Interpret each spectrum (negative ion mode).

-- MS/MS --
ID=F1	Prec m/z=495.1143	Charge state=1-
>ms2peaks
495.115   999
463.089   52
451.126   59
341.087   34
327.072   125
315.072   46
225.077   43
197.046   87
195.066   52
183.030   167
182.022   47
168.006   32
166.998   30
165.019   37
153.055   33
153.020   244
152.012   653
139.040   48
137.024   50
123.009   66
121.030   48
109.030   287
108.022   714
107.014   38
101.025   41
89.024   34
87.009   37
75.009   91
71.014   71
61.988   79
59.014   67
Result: Composition C22H23O13-; not identified further. Class: Tannins. Energy setting: 27.5.
Fragment ions: m/z 59.014 C2H3O2- | m/z 71.014 C3H3O2- | m/z 75.009 C2H3O3- | m/z 87.009 C3H3O3- | m/z 89.024 C3H5O3- | m/z 101.025 C4H5O3- | m/z 108.022 C6H4O2-• | m/z 109.030 C6H5O2- | m/z 121.030 C7H5O2- | m/z 137.024 C7H5O3- | m/z 139.040 C7H7O3- | m/z 152.012 C7H4O4-• | m/z 153.020 C7H5O4- | m/z 153.055 C8H9O3- | m/z 165.019 C8H5O4- | m/z 183.030 C8H7O5- | m/z 195.066 C10H11O4- | m/z 197.046 C9H9O5- | m/z 225.077 C11H13O5- | m/z 315.072 C13H15O9- | m/z 327.072 C14H15O9- | m/z 451.126 C21H23O11- loss of CO2 | m/z 463.089 C21H19O12- loss of CH4O | m/z 495.115 C22H23O13- precursor

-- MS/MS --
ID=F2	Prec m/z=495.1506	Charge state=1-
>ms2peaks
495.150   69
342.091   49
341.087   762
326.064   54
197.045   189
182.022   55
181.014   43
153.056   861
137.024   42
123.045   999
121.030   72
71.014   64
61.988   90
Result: Composition C23H27O12-; not identified further. Class: Tannins. Energy setting: 27.5.
Fragment ions: m/z 71.014 C3H3O2- | m/z 121.030 C7H5O2- | m/z 123.045 C7H7O2- | m/z 137.024 C7H5O3- | m/z 153.056 C8H9O3- | m/z 181.014 C8H5O5- | m/z 197.045 C9H9O5- | m/z 341.087 C15H17O9- | m/z 495.150 C23H27O12- precursor

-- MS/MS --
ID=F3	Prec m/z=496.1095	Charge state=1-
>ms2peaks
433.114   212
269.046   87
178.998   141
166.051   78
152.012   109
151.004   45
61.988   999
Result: The ion is best explained as C21H22NO13-. Energy setting: 27.5.
Fragment ions: m/z 152.012 C7H4O4-• | m/z 166.051 C8H8NO3- | m/z 269.046 C15H9O5-

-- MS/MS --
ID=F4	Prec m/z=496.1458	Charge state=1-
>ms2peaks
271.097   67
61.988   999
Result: The ion is best explained as C22H26NO12-. Energy setting: 27.5.
Fragment ions: m/z 271.097 C16H15O4-

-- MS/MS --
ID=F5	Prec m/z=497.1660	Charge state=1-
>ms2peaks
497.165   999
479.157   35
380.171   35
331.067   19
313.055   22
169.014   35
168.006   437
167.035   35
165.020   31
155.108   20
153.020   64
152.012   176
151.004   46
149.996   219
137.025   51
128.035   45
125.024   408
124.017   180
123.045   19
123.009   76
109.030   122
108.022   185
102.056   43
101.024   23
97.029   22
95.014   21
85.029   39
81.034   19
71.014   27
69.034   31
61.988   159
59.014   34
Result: Composition C23H29O12-; not identified further. Energy setting: 27.5.
Fragment ions: m/z 59.014 C2H3O2- | m/z 69.034 C4H5O- | m/z 71.014 C3H3O2- | m/z 81.034 C5H5O- | m/z 85.029 C4H5O2- | m/z 95.014 C5H3O2- | m/z 97.029 C5H5O2- | m/z 101.024 C4H5O3- | m/z 108.022 C6H4O2-• | m/z 109.030 C6H5O2- | m/z 123.045 C7H7O2- | m/z 124.017 C6H4O3-• | m/z 125.024 C6H5O3- | m/z 137.025 C7H5O3- | m/z 152.012 C7H4O4-• | m/z 153.020 C7H5O4- | m/z 155.108 C9H15O2- | m/z 165.020 C8H5O4- | m/z 167.035 C8H7O4- | m/z 168.006 C7H4O5-• | m/z 169.014 C7H5O5- | m/z 331.067 C13H15O10- | m/z 479.157 C23H27O11- loss of H2O | m/z 497.165 C23H29O12- precursor

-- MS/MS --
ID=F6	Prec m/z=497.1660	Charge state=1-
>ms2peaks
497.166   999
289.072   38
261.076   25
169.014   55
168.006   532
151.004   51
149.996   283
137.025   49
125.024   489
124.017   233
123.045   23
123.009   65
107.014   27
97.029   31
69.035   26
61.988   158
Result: Composition C23H29O12-; not identified further. Energy setting: 27.5.
Fragment ions: m/z 69.035 C4H5O- | m/z 97.029 C5H5O2- | m/z 123.045 C7H7O2- | m/z 124.017 C6H4O3-• | m/z 125.024 C6H5O3- | m/z 137.025 C7H5O3- | m/z 168.006 C7H4O5-• | m/z 169.014 C7H5O5- | m/z 289.072 C15H13O6- | m/z 497.166 C23H29O12- precursor

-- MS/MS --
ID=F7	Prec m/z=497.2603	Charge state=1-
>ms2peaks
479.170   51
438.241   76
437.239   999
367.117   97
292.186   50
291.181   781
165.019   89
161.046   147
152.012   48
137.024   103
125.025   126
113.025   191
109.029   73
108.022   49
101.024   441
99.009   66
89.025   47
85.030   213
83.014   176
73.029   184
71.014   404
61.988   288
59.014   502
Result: Composition C22H41O12-; not identified further. Class: Fatty Acyls. Energy setting: 27.5.
Fragment ions: m/z 59.014 C2H3O2- | m/z 71.014 C3H3O2- | m/z 73.029 C3H5O2- | m/z 83.014 C4H3O2- | m/z 85.030 C4H5O2- | m/z 89.025 C3H5O3- | m/z 99.009 C4H3O3- | m/z 101.024 C4H5O3- | m/z 109.029 C6H5O2- | m/z 113.025 C5H5O3- | m/z 125.025 C6H5O3- | m/z 137.024 C7H5O3- | m/z 161.046 C6H9O5- | m/z 165.019 C8H5O4- | m/z 291.181 C14H27O6- | m/z 437.239 C20H37O10- loss of C2H4O2

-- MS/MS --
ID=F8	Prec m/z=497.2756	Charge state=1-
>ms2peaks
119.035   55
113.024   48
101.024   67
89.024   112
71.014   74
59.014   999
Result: Ion formula probably C26H41O9-. Energy setting: 27.5.
Fragment ions: m/z 59.014 C2H3O2- | m/z 71.014 C3H3O2- | m/z 89.024 C3H5O3- | m/z 101.024 C4H5O3- | m/z 113.024 C5H5O3- | m/z 119.035 C4H7O4-

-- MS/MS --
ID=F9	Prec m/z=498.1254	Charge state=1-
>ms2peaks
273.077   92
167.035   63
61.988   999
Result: Formula only (level 4): ion C21H24NO13-; adduct uncertain. Energy setting: 27.5.
Fragment ions: m/z 167.035 C8H7O4- | m/z 273.077 C15H13O5-

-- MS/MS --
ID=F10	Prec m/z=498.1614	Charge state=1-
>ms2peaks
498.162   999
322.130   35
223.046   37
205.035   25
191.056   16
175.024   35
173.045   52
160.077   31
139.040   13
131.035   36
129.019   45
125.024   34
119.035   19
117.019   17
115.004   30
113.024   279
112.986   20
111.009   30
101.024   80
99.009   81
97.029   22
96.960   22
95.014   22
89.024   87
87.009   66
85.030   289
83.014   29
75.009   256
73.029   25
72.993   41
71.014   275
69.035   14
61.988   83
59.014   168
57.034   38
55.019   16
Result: Composition C22H28NO12-; not identified further. Energy setting: 27.5.
Fragment ions: m/z 55.019 C3H3O- | m/z 57.034 C3H5O- | m/z 59.014 C2H3O2- | m/z 69.035 C4H5O- | m/z 71.014 C3H3O2- | m/z 72.993 C2HO3- | m/z 73.029 C3H5O2- | m/z 75.009 C2H3O3- | m/z 83.014 C4H3O2- | m/z 85.030 C4H5O2- | m/z 87.009 C3H3O3- | m/z 89.024 C3H5O3- | m/z 95.014 C5H3O2- | m/z 97.029 C5H5O2- | m/z 99.009 C4H3O3- | m/z 101.024 C4H5O3- | m/z 111.009 C5H3O3- | m/z 113.024 C5H5O3- | m/z 115.004 C4H3O4- | m/z 117.019 C4H5O4- | m/z 119.035 C4H7O4- | m/z 125.024 C6H5O3- | m/z 129.019 C5H5O4- | m/z 131.035 C5H7O4- | m/z 139.040 C7H7O3- | m/z 160.077 C10H10NO- | m/z 173.045 C7H9O5- | m/z 175.024 C6H7O6- | m/z 191.056 C7H11O6- | m/z 205.035 C7H9O7- | m/z 223.046 C7H11O8- | m/z 322.130 C16H20NO6- | m/z 498.162 C22H28NO12- precursor

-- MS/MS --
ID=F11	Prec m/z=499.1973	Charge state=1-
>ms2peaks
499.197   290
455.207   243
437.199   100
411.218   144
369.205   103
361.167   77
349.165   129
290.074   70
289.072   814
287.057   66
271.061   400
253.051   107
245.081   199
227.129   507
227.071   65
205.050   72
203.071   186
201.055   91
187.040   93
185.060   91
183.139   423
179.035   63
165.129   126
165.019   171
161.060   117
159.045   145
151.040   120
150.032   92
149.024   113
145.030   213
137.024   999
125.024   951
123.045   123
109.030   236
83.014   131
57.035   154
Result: Composition C27H31O9-; not identified further. Class: Flavonoids. Energy setting: 27.5.
Fragment ions: m/z 57.035 C3H5O- | m/z 83.014 C4H3O2- | m/z 109.030 C6H5O2- | m/z 123.045 C7H7O2- | m/z 125.024 C6H5O3- | m/z 137.024 C7H5O3- | m/z 145.030 C9H5O2- | m/z 149.024 C8H5O3- | m/z 151.040 C8H7O3- | m/z 159.045 C10H7O2- | m/z 161.060 C10H9O2- | m/z 165.019 C8H5O4- | m/z 165.129 C11H17O- | m/z 179.035 C9H7O4- | m/z 183.139 C11H19O2- | m/z 185.060 C12H9O2- | m/z 187.040 C11H7O3- | m/z 201.055 C12H9O3- | m/z 203.071 C12H11O3- | m/z 205.050 C11H9O4- | m/z 227.071 C14H11O3- | m/z 227.129 C12H19O4- | m/z 245.081 C14H13O4- | m/z 253.051 C15H9O4- | m/z 271.061 C15H11O5- | m/z 287.057 C15H11O6- | m/z 289.072 C15H13O6- | m/z 361.167 C20H25O6- | m/z 411.218 C25H31O5- loss of C2O4 | m/z 455.207 C26H31O7- loss of CO2 | m/z 499.197 C27H31O9- precursor

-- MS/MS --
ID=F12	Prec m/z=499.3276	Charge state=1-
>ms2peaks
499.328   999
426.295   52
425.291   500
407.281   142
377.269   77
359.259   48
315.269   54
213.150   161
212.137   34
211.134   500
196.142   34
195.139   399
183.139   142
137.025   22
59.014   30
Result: Composition C27H47O8-; not identified further. Energy setting: 27.5.
Fragment ions: m/z 59.014 C2H3O2- | m/z 137.025 C7H5O3- | m/z 183.139 C11H19O2- | m/z 195.139 C12H19O2- | m/z 211.134 C12H19O3- | m/z 213.150 C12H21O3- | m/z 315.269 C22H35O- | m/z 407.281 C24H39O5- loss of C3H8O3 | m/z 425.291 C24H41O6- loss of C3H6O2 | m/z 499.328 C27H47O8- precursor

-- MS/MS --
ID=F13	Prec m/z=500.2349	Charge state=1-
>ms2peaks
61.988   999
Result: Level 4: C20H38NO13-. Energy setting: 27.5.

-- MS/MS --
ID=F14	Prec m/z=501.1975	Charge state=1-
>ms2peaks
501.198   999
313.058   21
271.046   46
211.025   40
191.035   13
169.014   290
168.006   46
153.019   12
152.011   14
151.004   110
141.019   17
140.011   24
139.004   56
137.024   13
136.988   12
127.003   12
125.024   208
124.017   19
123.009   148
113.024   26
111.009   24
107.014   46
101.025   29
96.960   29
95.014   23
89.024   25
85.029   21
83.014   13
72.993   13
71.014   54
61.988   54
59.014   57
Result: Composition C23H33O12-; not identified further. Energy setting: 27.5.
Fragment ions: m/z 59.014 C2H3O2- | m/z 71.014 C3H3O2- | m/z 72.993 C2HO3- | m/z 83.014 C4H3O2- | m/z 85.029 C4H5O2- | m/z 89.024 C3H5O3- | m/z 95.014 C5H3O2- | m/z 101.025 C4H5O3- | m/z 111.009 C5H3O3- | m/z 113.024 C5H5O3- | m/z 125.024 C6H5O3- | m/z 127.003 C5H3O4- | m/z 137.024 C7H5O3- | m/z 141.019 C6H5O4- | m/z 153.019 C7H5O4- | m/z 168.006 C7H4O5-• | m/z 169.014 C7H5O5- | m/z 191.035 C10H7O4- | m/z 211.025 C9H7O6- | m/z 271.046 C11H11O8- | m/z 313.058 C13H13O9- | m/z 501.198 C23H33O12- precursor

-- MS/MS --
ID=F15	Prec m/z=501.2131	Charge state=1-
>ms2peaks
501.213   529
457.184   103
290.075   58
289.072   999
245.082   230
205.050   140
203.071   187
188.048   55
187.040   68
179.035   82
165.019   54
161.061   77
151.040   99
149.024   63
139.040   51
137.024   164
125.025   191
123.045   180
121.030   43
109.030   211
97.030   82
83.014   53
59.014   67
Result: C27H33O9-; most likely C27H34O9 as [M-H]-. No structure assigned. Energy setting: 27.5.
Fragment ions: m/z 59.014 C2H3O2- | m/z 83.014 C4H3O2- | m/z 97.030 C5H5O2- | m/z 109.030 C6H5O2- | m/z 121.030 C7H5O2- | m/z 123.045 C7H7O2- | m/z 125.025 C6H5O3- | m/z 137.024 C7H5O3- | m/z 139.040 C7H7O3- | m/z 149.024 C8H5O3- | m/z 151.040 C8H7O3- | m/z 161.061 C10H9O2- | m/z 165.019 C8H5O4- | m/z 179.035 C9H7O4- | m/z 187.040 C11H7O3- | m/z 203.071 C12H11O3- | m/z 205.050 C11H9O4- | m/z 245.082 C14H13O4- | m/z 289.072 C15H13O6- | m/z 501.213 C27H33O9- precursor

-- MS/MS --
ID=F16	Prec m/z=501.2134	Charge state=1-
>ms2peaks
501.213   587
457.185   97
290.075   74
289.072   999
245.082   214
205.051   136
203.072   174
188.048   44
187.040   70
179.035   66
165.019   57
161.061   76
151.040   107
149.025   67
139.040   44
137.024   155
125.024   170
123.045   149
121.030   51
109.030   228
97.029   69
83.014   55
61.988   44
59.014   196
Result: C27H33O9-; most likely C27H34O9 as [M-H]-. No structure assigned. Energy setting: 27.5.
Fragment ions: m/z 59.014 C2H3O2- | m/z 83.014 C4H3O2- | m/z 97.029 C5H5O2- | m/z 109.030 C6H5O2- | m/z 121.030 C7H5O2- | m/z 123.045 C7H7O2- | m/z 125.024 C6H5O3- | m/z 137.024 C7H5O3- | m/z 139.040 C7H7O3- | m/z 149.025 C8H5O3- | m/z 151.040 C8H7O3- | m/z 161.061 C10H9O2- | m/z 165.019 C8H5O4- | m/z 179.035 C9H7O4- | m/z 187.040 C11H7O3- | m/z 203.072 C12H11O3- | m/z 205.051 C11H9O4- | m/z 245.082 C14H13O4- | m/z 289.072 C15H13O6- | m/z 501.213 C27H33O9- precursor

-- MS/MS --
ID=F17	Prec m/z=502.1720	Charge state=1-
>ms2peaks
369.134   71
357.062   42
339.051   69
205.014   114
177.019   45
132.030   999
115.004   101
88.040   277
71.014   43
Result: Ion formula probably C25H28NO10-. Energy setting: 27.5.
Fragment ions: m/z 71.014 C3H3O2- | m/z 88.040 C3H6NO2- | m/z 115.004 C4H3O4- | m/z 132.030 C4H6NO4- | m/z 177.019 C9H5O4- | m/z 339.051 C18H11O7- | m/z 357.062 C18H13O8- | m/z 369.134 C21H21O6-

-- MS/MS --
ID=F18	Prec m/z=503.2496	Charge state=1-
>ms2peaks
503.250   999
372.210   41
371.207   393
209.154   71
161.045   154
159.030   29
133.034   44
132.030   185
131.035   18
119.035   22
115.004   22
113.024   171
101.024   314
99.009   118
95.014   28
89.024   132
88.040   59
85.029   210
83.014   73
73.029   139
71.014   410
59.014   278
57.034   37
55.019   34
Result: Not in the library, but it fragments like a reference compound (CC1(C)C2CC=C(COC3OC(COC4OCC(O)(CO)C4O)C(O)C(O)C3O)C1C2) offset by +58.0419 = +C3H6O. So [M-H]- of C24H40O11. The formula is firmer than the structure. Energy setting: 27.5.
Fragment ions: m/z 55.019 C3H3O- | m/z 57.034 C3H5O- | m/z 59.014 C2H3O2- | m/z 71.014 C3H3O2- | m/z 73.029 C3H5O2- | m/z 83.014 C4H3O2- | m/z 85.029 C4H5O2- | m/z 89.024 C3H5O3- | m/z 95.014 C5H3O2- | m/z 99.009 C4H3O3- | m/z 101.024 C4H5O3- | m/z 113.024 C5H5O3- | m/z 119.035 C4H7O4- | m/z 131.035 C5H7O4- | m/z 159.030 C6H7O5- | m/z 161.045 C6H9O5- | m/z 209.154 C13H21O2- | m/z 371.207 C19H31O7- | m/z 503.250 C24H39O11- precursor

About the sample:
Species named by the depositors: Saraca dives
Mass spectrometer: Q Exactive
Data set: Reference metabolome of Saraca dives, several tissues, redundant spectra removed
